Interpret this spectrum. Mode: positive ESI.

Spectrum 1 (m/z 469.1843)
118.096:4 133.065:51[C9H9O+] 319.121:9 415.094:5 451.182:8 469.185:100[C24H30NaO8+ (precursor)]
Call: Composition C24H30NaO8+; not identified further. Another ion of the same compound would help confirm this. Retention 4.2 min.

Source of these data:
Source: Zea mays with Bacillus subtilis
Acquired on: Q-Exactive
Preparation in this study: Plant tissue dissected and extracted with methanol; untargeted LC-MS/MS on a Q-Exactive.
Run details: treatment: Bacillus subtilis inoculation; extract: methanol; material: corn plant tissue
Dataset: Corn-Bacillus Interaction V
Keywords: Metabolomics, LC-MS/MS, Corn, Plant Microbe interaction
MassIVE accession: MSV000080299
